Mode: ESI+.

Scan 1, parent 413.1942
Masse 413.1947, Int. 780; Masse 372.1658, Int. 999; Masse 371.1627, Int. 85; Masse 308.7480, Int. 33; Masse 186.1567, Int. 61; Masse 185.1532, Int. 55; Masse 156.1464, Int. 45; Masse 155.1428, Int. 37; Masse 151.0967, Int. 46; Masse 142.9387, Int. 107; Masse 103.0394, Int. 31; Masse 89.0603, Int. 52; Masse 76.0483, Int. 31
Unknown. Eluted at 11.9 min.

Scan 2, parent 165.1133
Masse 165.1136, Int. 999 <C8H13N4+ precursor>; Masse 148.0870, Int. 907 <C8H10N3+ (NH3 lost)>; Masse 147.0914, Int. 12; Masse 137.1073, Int. 10; Masse 125.0713, Int. 47; Masse 124.1118, Int. 23; Masse 124.0872, Int. 533 <C6H10N3+ (C2H3N lost)>; Masse 123.0920, Int. 61 <C7H11N2+ (CH2N2 lost)>; Masse 122.0717, Int. 12; Masse 109.0764, Int. 21; Masse 107.0608, Int. 594 <C6H7N2+ (C2H6N2 lost)>; Masse 95.0610, Int. 10; Masse 83.0610, Int. 745 <C4H7N2+ (C4H6N2 lost)>; Masse 82.0657, Int. 10
Composition C8H13N4+; not identified further. Eluted at 13.0 min.

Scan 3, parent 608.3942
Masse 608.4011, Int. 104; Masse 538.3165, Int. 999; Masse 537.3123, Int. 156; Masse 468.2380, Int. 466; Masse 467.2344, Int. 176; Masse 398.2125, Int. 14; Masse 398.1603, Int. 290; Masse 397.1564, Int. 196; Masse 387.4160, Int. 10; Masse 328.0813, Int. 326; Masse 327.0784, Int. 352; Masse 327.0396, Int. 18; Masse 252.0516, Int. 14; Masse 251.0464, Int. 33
Not annotated. Eluted at 12.4 min.

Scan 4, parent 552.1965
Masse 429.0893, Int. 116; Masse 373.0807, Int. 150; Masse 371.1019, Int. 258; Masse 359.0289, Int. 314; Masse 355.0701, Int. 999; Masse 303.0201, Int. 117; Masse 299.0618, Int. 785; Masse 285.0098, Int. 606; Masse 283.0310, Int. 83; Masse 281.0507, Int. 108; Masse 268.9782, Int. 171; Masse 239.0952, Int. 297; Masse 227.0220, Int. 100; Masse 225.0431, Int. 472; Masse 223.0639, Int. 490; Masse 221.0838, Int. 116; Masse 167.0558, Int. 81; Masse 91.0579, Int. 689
Unknown. Eluted at 12.2 min.

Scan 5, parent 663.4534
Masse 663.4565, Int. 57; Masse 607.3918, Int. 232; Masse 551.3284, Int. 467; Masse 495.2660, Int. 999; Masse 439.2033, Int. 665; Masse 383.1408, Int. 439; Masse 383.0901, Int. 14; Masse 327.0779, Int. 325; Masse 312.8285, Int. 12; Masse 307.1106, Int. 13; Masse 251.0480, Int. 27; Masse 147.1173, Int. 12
No confident match or formula. Eluted at 12.5 min.

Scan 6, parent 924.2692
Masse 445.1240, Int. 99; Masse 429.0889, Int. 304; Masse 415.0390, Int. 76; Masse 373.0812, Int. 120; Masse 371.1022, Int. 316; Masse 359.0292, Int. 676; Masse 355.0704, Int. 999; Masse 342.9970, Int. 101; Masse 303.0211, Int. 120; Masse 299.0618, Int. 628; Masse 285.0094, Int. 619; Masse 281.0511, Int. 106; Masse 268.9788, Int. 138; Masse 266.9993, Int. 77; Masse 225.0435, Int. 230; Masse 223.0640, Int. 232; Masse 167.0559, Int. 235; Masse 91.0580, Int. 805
No annotation. Eluted at 13.0 min.

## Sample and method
Source given for the study: environmental samples
Mass spectrometer: Q Exactive
Preparation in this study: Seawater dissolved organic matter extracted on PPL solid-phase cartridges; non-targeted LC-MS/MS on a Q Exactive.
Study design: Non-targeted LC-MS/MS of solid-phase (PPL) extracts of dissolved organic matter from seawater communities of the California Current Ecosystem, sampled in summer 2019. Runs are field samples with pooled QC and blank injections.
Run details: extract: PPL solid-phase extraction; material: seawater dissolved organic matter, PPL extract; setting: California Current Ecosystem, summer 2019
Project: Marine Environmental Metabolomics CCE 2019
